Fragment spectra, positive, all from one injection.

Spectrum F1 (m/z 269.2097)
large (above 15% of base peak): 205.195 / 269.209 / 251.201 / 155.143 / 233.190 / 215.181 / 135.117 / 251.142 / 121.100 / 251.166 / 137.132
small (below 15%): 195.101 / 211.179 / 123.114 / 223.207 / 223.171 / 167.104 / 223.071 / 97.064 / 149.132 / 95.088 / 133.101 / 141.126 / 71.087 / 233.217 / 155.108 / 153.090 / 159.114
Ion formula probably C16H29O3+. RT = 1251 s.
Assigned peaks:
- 71.087 C5H11+
- 97.064 C6H9O+
- 121.100 C9H13+
- 133.101 C10H13+
- 135.117 C10H15+
- 137.132 C10H17+
- 149.132 C11H17+
- 153.090 C9H13O2+
- 155.108 C9H15O2+
- 155.143 C10H19O+
- 205.195 C15H25+
- 215.181 C16H23+
- 223.171 C14H23O2+
- 223.207 C15H27O+
- 233.190 C16H25O+
- 251.201 C16H27O2+
- 269.209 C16H29O3+ precursor

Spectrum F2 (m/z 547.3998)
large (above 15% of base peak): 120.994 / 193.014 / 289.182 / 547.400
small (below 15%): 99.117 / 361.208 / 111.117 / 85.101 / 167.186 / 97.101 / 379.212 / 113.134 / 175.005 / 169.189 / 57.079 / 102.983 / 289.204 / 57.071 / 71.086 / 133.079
Composition C30H59O6S+; not identified further. Another ion of the same compound would help confirm this. RT = 1680 s.
Assigned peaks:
- 85.101 C6H13+
- 97.101 C7H13+
- 99.117 C7H15+
- 111.117 C8H15+
- 113.134 C8H17+
- 361.208 C18H33O5S+
- 379.212 C18H35O6S+
- 547.400 C30H59O6S+ precursor

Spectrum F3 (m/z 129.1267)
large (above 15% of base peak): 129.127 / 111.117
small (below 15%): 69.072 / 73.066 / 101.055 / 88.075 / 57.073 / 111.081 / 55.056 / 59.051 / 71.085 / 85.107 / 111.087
Composition C8H17O+; not identified further. RT = 1158 s.
Assigned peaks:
- 55.056 C4H7+
- 59.051 C3H7O+
- 69.072 C5H9+
- 71.085 C5H11+
- 73.066 C4H9O+
- 111.117 C8H15+
- 129.127 C8H17O+ precursor

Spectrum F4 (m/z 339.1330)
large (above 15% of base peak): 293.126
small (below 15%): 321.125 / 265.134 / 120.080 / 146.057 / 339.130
Likely formula C19H18N2O4 ([M+H]+, ion C19H19N2O4+). Likely class: Carboxylic acids and derivatives. RT = 1024 s.
Possible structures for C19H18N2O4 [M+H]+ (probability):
- O=C(O)C(Cc1ccccc1)N1C(=O)NC(Cc2ccccc2)C1=O: 0.48
- something else: 0.52
Assigned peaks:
- 120.080 C8H10N+
- 265.134 C17H17N2O+
- 293.126 C18H17N2O2+
- 321.125 C19H17N2O3+

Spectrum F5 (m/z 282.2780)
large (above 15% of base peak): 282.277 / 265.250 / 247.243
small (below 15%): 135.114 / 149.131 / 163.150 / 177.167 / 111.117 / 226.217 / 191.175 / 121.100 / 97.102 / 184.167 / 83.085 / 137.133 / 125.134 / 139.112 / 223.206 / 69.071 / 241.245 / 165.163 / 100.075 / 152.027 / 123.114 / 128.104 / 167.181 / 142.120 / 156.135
Composition C18H36NO+; not identified further. RT = 1397 s.
Assigned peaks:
- 69.071 C5H9+
- 83.085 C6H11+
- 97.102 C7H13+
- 100.075 C5H10NO+
- 111.117 C8H15+
- 121.100 C9H13+
- 125.134 C9H17+
- 137.133 C10H17+
- 139.112 C9H15O+
- 149.131 C11H17+
- 165.163 C12H21+
- 167.181 C12H23+
- 223.206 C15H27O+
- 226.217 C14H28NO+
- 247.243 C18H31+
- 265.250 C18H33O+
- 282.277 C18H36NO+ precursor

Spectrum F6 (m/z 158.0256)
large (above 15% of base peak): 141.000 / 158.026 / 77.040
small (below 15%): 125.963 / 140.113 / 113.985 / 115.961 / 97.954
Composition C6H8NO2S+; not identified further. RT = 1047 s.
Assigned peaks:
- 77.040 C6H5+
- 141.000 C6H5O2S+
- 158.026 C6H8NO2S+ precursor

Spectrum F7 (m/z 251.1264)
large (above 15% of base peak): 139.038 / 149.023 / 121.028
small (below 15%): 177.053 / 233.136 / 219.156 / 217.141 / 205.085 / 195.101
Likely formula C14H18O4 ([M+H]+, ion C14H19O4+). Likely class: Benzene and substituted derivatives. RT = 1215 s.
Assigned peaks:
- 121.028 C7H5O2+
- 139.038 C7H7O3+
- 149.023 C8H5O3+
- 177.053 C10H9O3+

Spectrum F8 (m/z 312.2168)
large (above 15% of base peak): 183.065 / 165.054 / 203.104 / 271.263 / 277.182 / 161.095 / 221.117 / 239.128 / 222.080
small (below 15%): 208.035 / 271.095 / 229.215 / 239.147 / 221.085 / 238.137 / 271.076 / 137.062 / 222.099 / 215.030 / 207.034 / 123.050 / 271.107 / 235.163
Likely formula C17H26O4 ([M+NH4]+, ion C17H30NO4+). RT = 1075 s.
Assigned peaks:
- 161.095 C11H13O+
- 165.054 C9H9O3+
- 183.065 C9H11O4+
- 229.215 C14H29O2+
- 239.128 C13H19O4+
- 277.182 C17H25O3+

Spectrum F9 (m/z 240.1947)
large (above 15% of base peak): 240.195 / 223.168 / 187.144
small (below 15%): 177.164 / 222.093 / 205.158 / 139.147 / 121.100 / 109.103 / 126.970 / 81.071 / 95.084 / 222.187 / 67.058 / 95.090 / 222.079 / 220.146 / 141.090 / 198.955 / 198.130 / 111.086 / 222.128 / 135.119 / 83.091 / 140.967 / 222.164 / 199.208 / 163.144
Composition C14H26NO2+; not identified further. RT = 1042 s.
Assigned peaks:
- 81.071 C6H9+
- 95.084 C7H11+
- 109.103 C8H13+
- 121.100 C9H13+
- 139.147 C10H19+
- 141.090 C8H13O2+
- 177.164 C13H21+
- 205.158 C14H21O+
- 222.187 C14H24NO+
- 223.168 C14H23O2+
- 240.195 C14H26NO2+ precursor

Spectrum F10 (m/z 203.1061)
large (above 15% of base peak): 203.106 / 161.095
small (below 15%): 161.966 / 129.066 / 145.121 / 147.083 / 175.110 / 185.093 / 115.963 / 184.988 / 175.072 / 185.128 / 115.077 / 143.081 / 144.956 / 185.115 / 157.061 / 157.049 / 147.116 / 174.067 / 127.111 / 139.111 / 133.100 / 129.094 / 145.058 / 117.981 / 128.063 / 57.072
Composition C13H15O2+; not identified further. Another ion of the same compound would help confirm this. RT = 1071 s.
Assigned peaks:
- 115.077 C6H11O2+
- 147.083 C10H11O+
- 161.095 C11H13O+
- 203.106 C13H15O2+ precursor

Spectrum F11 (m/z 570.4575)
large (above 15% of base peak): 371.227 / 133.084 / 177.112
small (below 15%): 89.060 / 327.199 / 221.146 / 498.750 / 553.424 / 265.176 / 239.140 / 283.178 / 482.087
Likely formula C29H60O9 ([M+NH4]+, ion C29H64NO9+). RT = 1344 s.
Possible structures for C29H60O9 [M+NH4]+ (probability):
- CCCCCCCCCCCC(C)OCCOCCOCCOCCOCCOCCOCCOCCO: 0.23
- CCCCCCCCCCCCCOCCOCCOCCOCCOCCOCCOCCOCCO: 0.06
- CCCCCCC(CCCCCC)OCCOCCOCCOCCOCCOCCOCCOCCO (in silico): 0.03
- something else: 0.68
Assigned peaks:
- 89.060 C4H9O2+
- 133.084 C6H13O3+
- 177.112 C8H17O4+
- 327.199 C14H31O8+
- 371.227 C16H35O9+

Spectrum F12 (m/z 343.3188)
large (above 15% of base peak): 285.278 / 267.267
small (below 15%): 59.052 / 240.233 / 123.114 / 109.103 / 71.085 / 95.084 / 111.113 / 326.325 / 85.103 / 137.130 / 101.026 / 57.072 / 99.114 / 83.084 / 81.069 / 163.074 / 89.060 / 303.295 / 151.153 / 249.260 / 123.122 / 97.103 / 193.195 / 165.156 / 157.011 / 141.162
Likely formula C21H42O3 ([M+H]+, ion C21H43O3+). Likely class: Fatty Acyls. RT = 1507 s.
Possible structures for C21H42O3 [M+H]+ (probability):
- Propylene glycol monostearate, CCCCCCCCCCCCCCCCCC(=O)OCC(C)O: 0.10
- 1-hydroxypropan-2-yl octadecanoate, CCCCCCCCCCCCCCCCCC(=O)OC(C)CO: 0.06
- 3-hydroxypropyl octadecanoate, CCCCCCCCCCCCCCCCCC(=O)OCCCO: 0.04
- something else: 0.80
Assigned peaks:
- 71.085 C5H11+
- 81.069 C6H9+
- 85.103 C6H13+
- 95.084 C7H11+
- 109.103 C8H13+
- 267.267 C18H35O+
- 285.278 C18H37O2+

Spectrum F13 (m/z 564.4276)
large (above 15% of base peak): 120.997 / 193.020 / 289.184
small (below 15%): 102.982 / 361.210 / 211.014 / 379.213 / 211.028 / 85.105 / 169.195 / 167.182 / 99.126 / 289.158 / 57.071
Likely formula C30H58O6S ([M+NH4]+, ion C30H62NO6S+). Likely class: Carboxylic acids and derivatives. RT = 1678 s.
Possible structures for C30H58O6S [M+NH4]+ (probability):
- Propanoic acid, 3,3'-sulfonylbis-, didodecyl ester, CCCCCCCCCCCCOC(=O)CCS(=O)(=O)CCC(=O)OCCCCCCCCCCCC: 0.50
- CC(C)CCCCCCCCCOC(=O)CCS(=O)(=O)CCC(=O)OCCCCCCCCCC(C)C (in silico): 0.04
- something else: 0.46
Assigned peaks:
- 120.997 C3H5O3S+
- 169.195 C12H25+
- 211.028 C6H11O6S+
- 379.213 C18H35O6S+

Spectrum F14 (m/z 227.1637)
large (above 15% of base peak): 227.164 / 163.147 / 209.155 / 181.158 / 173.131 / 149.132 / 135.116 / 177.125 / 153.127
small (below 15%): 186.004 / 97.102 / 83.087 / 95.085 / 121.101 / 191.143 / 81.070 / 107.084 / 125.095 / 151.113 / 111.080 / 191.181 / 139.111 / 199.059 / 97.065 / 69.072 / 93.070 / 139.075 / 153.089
Composition C13H23O3+; not identified further. RT = 1028 s.
Assigned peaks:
- 81.070 C6H9+
- 83.087 C6H11+
- 93.070 C7H9+
- 95.085 C7H11+
- 97.065 C6H9O+
- 97.102 C7H13+
- 107.084 C8H11+
- 111.080 C7H11O+
- 121.101 C9H13+
- 125.095 C8H13O+
- 135.116 C10H15+
- 139.075 C8H11O2+
- 139.111 C9H15O+
- 149.132 C11H17+
- 151.113 C10H15O+
- 153.127 C10H17O+
- 163.147 C12H19+
- 173.131 C13H17+
- 181.158 C12H21O+
- 191.143 C13H19O+
- 209.155 C13H21O2+
- 227.164 C13H23O3+ precursor

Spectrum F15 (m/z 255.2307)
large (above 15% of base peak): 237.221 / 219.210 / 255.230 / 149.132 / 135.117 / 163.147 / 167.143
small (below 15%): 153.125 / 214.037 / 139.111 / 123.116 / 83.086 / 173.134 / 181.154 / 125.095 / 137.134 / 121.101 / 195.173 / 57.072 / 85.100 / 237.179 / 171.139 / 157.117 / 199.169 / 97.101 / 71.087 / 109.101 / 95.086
Composition C16H31O2+; not identified further. RT = 1399 s.
Assigned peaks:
- 71.087 C5H11+
- 83.086 C6H11+
- 85.100 C6H13+
- 95.086 C7H11+
- 97.101 C7H13+
- 109.101 C8H13+
- 121.101 C9H13+
- 123.116 C9H15+
- 125.095 C8H13O+
- 135.117 C10H15+
- 137.134 C10H17+
- 139.111 C9H15O+
- 167.143 C11H19O+
- 171.139 C10H19O2+
- 195.173 C13H23O+
- 199.169 C12H23O2+
- 219.210 C16H27+
- 237.221 C16H29O+
- 255.230 C16H31O2+ precursor

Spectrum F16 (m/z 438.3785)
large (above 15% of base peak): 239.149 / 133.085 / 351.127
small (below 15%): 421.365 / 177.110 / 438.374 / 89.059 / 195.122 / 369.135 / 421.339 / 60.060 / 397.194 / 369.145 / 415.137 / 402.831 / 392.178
Likely formula C23H48O6 ([M+NH4]+, ion C23H52NO6+). Likely class: Organooxygen compounds. RT = 1348 s.
Possible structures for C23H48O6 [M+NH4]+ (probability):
- 2-[2-[2-[2-(2-tridecoxyethoxy)ethoxy]ethoxy]ethoxy]ethanol, CCCCCCCCCCCCCOCCOCCOCCOCCOCCO: 0.11
- CCCCCCCCCCCC(C)OCCOCCOCCOCCOCCO (in silico): 0.09
- something else: 0.80
Assigned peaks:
- 195.122 C8H19O5+
- 239.149 C10H23O6+

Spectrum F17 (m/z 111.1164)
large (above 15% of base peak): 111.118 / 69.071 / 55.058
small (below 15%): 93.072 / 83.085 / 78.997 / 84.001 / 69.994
Composition C8H15+; not identified further. Another ion of the same compound would help confirm this. RT = 1158 s.
Assigned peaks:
- 69.071 C5H9+
- 83.085 C6H11+
- 111.118 C8H15+ precursor

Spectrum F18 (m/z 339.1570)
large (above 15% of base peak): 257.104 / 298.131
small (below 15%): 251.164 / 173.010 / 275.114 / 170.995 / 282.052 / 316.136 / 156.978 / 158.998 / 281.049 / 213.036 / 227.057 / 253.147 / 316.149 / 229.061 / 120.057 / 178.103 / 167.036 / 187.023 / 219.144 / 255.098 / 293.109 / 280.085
Unknown. RT = 1277 s

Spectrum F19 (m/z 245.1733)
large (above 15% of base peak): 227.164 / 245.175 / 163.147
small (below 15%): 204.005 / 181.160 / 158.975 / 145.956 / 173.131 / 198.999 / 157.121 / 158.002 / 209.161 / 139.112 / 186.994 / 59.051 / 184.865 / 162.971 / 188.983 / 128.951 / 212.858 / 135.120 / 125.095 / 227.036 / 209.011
Likely formula C13H24O4 ([M+H]+, ion C13H25O4+). Likely class: Fatty Acyls. RT = 1027 s.
Assigned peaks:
- 139.112 C9H15O+
- 157.121 C9H17O2+
- 163.147 C12H19+
- 173.131 C13H17+
- 181.160 C12H21O+
- 227.164 C13H23O3+
- 245.175 C13H25O4+ precursor

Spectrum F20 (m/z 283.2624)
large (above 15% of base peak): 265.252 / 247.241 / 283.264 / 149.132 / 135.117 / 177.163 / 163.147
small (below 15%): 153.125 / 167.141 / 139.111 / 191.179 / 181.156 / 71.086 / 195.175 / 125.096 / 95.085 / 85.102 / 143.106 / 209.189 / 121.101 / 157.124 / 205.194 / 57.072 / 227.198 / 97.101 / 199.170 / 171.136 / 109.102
Composition C18H35O2+; not identified further. RT = 1467 s.
Assigned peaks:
- 71.086 C5H11+
- 85.102 C6H13+
- 95.085 C7H11+
- 97.101 C7H13+
- 109.102 C8H13+
- 121.101 C9H13+
- 125.096 C8H13O+
- 135.117 C10H15+
- 139.111 C9H15O+
- 143.106 C8H15O2+
- 149.132 C11H17+
- 157.124 C9H17O2+
- 195.175 C13H23O+
- 199.170 C12H23O2+
- 205.194 C15H25+
- 209.189 C14H25O+
- 227.198 C14H27O2+
- 247.241 C18H31+
- 265.252 C18H33O+
- 283.264 C18H35O2+ precursor

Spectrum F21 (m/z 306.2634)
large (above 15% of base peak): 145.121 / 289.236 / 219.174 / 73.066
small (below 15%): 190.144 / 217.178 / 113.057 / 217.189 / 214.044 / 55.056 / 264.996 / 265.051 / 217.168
Composition C16H36NO4+; not identified further. Likely class: Organooxygen compounds. RT = 1071 s.
Assigned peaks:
- 73.066 C4H9O+
- 145.121 C8H17O2+
- 190.144 C9H20NO3+
- 289.236 C16H33O4+

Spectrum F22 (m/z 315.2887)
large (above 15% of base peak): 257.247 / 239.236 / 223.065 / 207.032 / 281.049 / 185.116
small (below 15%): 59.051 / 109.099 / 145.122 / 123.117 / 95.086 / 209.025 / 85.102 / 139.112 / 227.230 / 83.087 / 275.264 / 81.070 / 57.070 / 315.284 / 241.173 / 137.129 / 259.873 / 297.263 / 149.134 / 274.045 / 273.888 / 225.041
Likely formula C19H38O3 ([M+H]+, ion C19H39O3+). RT = 1441 s.
Assigned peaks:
- 57.070 C4H9+
- 59.051 C3H7O+
- 81.070 C6H9+
- 83.087 C6H11+
- 85.102 C6H13+
- 95.086 C7H11+
- 123.117 C9H15+
- 139.112 C9H15O+
- 145.122 C8H17O2+
- 149.134 C11H17+
- 239.236 C16H31O+
- 257.247 C16H33O2+

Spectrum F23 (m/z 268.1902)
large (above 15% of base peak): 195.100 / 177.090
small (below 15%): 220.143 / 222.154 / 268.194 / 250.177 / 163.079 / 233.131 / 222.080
Composition C15H26NO3+; not identified further. RT = 1269 s.
Possible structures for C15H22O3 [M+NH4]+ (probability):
- 3,5-Di-Tert-Butyl-4-Hydroxybenzoic Acid, CC(C)(C)c1cc(C(=O)O)cc(C(C)(C)C)c1O: 0.18
- something else: 0.82
Assigned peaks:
- 195.100 C11H15O3+
- 268.194 C15H26NO3+ precursor

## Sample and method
Acquired on: TripleTOF 5600
Sample: run type: blank; method: TripleTOF 5600+ positive, Phenyl-Hexyl nanoLC
Title: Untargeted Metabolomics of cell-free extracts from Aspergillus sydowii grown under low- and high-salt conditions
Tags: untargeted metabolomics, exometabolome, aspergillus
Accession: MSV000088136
